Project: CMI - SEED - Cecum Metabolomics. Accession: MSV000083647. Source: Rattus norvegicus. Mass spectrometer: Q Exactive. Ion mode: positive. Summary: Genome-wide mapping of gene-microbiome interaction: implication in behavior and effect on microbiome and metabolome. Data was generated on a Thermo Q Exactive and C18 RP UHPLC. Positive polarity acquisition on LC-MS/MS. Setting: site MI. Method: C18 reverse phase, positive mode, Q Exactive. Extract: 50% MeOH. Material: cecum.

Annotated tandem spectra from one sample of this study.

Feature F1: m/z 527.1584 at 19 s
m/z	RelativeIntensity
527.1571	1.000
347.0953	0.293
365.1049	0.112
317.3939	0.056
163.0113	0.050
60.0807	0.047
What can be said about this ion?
The ion is C18H32NaO16+. Class: Organooxygen compounds. Estimated probability 0.96.
Peak formulas, by exact mass: 347.0953 = C12H20NaO10+; 365.1049 = C12H22NaO11+; 527.1571 = precursor
Possible structures for C18H32O16 [M+Na]+ (probability): OCC1OC(OCC2OC(O)C(O)C(OC3OC(CO)C(O)C(O)C3O)C2O)C(O)C(O)C1O (23%); Fagopyritol B2, OCC1OC(OCC2OC(OC3C(O)C(O)C(O)C(O)C3O)C(O)C(O)C2O)C(O)C(O)C1O (8%); OCC1OC(OC2(C3(CO)OC(CO)C(O)C3O)OC(CO)C(O)C(O)C2O)C(O)C(O)C1O (4%); not listed (65%)

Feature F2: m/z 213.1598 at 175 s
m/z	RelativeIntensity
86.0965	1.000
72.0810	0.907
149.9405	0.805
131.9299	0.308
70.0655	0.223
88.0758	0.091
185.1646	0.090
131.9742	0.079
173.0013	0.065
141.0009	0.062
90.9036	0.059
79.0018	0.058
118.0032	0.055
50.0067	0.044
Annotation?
The ion is C11H21N2O2+. Class: Carboxylic acids and derivatives. Estimated probability 1.00.
Peak formulas, by exact mass: 70.0655 = C4H8N+; 72.0810 = C4H10N+; 86.0965 = C5H12N+; 88.0758 = C4H10NO+; 185.1646 = C10H21N2O+ (loss of CO)

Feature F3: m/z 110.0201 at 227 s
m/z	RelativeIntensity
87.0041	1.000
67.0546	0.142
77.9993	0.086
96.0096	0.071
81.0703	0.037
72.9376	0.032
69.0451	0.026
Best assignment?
No confident match or formula.

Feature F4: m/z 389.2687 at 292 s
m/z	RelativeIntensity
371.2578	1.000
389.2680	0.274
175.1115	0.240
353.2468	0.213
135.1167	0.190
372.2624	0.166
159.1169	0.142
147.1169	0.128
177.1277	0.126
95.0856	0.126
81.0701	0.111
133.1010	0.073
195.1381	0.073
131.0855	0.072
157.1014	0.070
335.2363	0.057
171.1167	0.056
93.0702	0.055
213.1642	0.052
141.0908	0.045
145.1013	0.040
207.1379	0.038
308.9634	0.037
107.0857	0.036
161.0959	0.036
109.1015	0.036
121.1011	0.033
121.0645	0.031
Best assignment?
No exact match. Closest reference: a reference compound, COC(=O)CCC(C)C1CCC2C3CC(=O)C4CC(O)CCC4(C)C3CCC12C ([M+H]+ 405.2999), shifted by -16.0313 (-CH4). Ion C24H37O4+, neutral C24H36O4. The formula is firmer than the structure.
Peak formulas, by exact mass: 81.0701 = C6H9+; 93.0702 = C7H9+; 95.0856 = C7H11+; 107.0857 = C8H11+; 109.1015 = C8H13+; 121.0645 = C8H9O+; 121.1011 = C9H13+; 131.0855 = C10H11+; 133.1010 = C10H13+; 135.1167 = C10H15+; 145.1013 = C11H13+; 147.1169 = C11H15+; 157.1014 = C12H13+; 159.1169 = C12H15+; 161.0959 = C11H13O+; 171.1167 = C13H15+; 175.1115 = C12H15O+; 177.1277 = C12H17O+; 207.1379 = C13H19O2+; 213.1642 = C16H21+; 371.2578 = C24H35O3+ (loss of H2O); 389.2680 = precursor

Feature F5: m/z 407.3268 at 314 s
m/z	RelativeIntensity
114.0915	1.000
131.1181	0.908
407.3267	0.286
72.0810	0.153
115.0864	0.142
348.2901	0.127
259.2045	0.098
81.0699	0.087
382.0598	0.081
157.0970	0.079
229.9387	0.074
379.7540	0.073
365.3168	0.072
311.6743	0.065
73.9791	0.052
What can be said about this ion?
The ion is C24H43N2O3+. Estimated probability 0.94.
Peak formulas, by exact mass: 72.0810 = C4H10N+; 81.0699 = C6H9+; 114.0915 = C6H12NO+; 115.0864 = C5H11N2O+; 131.1181 = C6H15N2O+; 157.0970 = C7H13N2O2+; 259.2045 = C18H27O+; 348.2901 = C22H38NO2+ (loss of C2H5NO); 365.3168 = C22H41N2O2+ (loss of C2H2O); 407.3267 = precursor

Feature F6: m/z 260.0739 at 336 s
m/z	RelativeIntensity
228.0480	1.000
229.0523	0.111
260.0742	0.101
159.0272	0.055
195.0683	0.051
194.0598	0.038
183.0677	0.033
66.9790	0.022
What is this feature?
Likely formula C14H13NO2S ([M+H]+, ion C14H14NO2S+). Estimated probability 0.94.
Peak formulas, by exact mass: 159.0272 = C10H7S+; 228.0480 = C13H10NOS+ (loss of CH4O); 260.0742 = precursor

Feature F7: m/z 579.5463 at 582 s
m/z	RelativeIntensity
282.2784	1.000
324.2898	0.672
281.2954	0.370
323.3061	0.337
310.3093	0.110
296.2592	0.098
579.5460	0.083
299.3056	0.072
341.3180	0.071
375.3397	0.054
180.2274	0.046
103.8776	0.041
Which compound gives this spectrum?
Likely formula C36H70N2O3 ([M+H]+, ion C36H71N2O3+). Class: Fatty Acyls. Estimated probability 0.96.
Peak formulas, by exact mass: 281.2954 = C18H37N2+; 282.2784 = C18H36NO+; 296.2592 = C18H34NO2+; 299.3056 = C18H39N2O+; 310.3093 = C20H40NO+; 323.3061 = C20H39N2O+; 324.2898 = C20H38NO2+; 341.3180 = C20H41N2O2+; 579.5460 = precursor
Possible structures for C36H70N2O3 [M+H]+ (probability): CCCCCCCCCCCCCCCC(=O)NCCN(C(C)=O)C(=O)CCCCCCCCCCCCCCC (in silico) (22%); not listed (78%)

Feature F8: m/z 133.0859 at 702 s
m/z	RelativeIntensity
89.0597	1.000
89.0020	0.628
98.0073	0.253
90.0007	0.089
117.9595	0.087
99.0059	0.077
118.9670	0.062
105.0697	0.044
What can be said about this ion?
Likely formula C6H12O3 ([M+H]+, ion C6H13O3+). Estimated probability 0.91.
Peak formulas, by exact mass: 89.0597 = C4H9O2+ (loss of C2H4O)
Possible structures for C6H12O3 [M+H]+ (probability): Paraldehyde, CC1OC(C)OC(C)O1 (48%); 9-Crown-3, C1COCCOCCO1 (13%); 2-(2-ethenoxyethoxy)ethanol, C=COCCOCCO (8%); not listed (31%)

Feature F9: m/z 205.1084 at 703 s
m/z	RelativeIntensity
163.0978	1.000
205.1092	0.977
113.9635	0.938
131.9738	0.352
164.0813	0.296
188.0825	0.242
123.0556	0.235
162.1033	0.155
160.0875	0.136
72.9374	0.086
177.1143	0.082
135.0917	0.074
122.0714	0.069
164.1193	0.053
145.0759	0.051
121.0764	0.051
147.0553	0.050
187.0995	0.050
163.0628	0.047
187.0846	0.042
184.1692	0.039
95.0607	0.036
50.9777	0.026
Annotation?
The ion is C10H13N4O+. This ion alone may not settle the call. Estimated probability 0.93.
Peak formulas, by exact mass: 121.0764 = C7H9N2+ (loss of C3H4N2O); 122.0714 = C6H8N3+ (loss of C4H5NO); 123.0556 = C6H7N2O+ (loss of C4H6N2); 135.0917 = C8H11N2+ (loss of C2H2N2O); 145.0759 = C9H9N2+ (loss of CH4N2O); 147.0553 = C8H7N2O+ (loss of C2H6N2); 160.0875 = C9H10N3+ (loss of CH3NO); 162.1033 = C9H12N3+ (loss of HNCO); 163.0978 = C8H11N4+ (loss of C2H2O); 164.0813 = C8H10N3O+ (loss of C2H3N); 188.0825 = C10H10N3O+ (loss of NH3); 205.1092 = precursor

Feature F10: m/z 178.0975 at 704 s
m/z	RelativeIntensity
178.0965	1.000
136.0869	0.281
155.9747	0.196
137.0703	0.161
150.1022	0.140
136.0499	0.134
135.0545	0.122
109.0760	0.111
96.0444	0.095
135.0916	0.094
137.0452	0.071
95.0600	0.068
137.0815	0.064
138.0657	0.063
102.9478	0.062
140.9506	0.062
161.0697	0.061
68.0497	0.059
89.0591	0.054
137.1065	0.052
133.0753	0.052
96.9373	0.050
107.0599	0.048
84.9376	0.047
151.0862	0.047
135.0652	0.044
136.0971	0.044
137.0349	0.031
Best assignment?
The ion is C9H12N3O+. Estimated probability 0.97.
Peak formulas, by exact mass: 68.0497 = C4H6N+; 95.0600 = C5H7N2+ (loss of C4H5NO); 96.0444 = C5H6NO+ (loss of C4H6N2); 107.0599 = C6H7N2+ (loss of C3H5NO); 109.0760 = C6H9N2+ (loss of C3H3NO); 133.0753 = C8H9N2+ (loss of CH3NO); 135.0545 = C7H7N2O+ (loss of C2H5N); 135.0916 = C8H11N2+ (loss of HNCO); 136.0499 = C6H6N3O+ (loss of C3H6); 136.0869 = C7H10N3+ (loss of C2H2O); 137.0703 = C7H9N2O+ (loss of C2H3N); 138.0657 = C6H8N3O+ (loss of C3H4); 150.1022 = C8H12N3+ (loss of CO); 151.0862 = C8H11N2O+ (loss of HCN); 178.0965 = precursor

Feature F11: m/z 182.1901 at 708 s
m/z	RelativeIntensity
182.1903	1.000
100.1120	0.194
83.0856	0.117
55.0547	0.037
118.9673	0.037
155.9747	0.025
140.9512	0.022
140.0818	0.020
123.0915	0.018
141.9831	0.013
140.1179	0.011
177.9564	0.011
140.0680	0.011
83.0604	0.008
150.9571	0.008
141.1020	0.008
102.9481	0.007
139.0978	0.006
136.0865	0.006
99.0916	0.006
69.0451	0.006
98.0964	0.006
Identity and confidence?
The ion is C12H24N+. Class: Organonitrogen compounds. Estimated probability 1.00.
Peak formulas, by exact mass: 55.0547 = C4H7+; 83.0856 = C6H11+ (loss of C6H13N); 100.1120 = C6H14N+ (loss of C6H10); 182.1903 = precursor
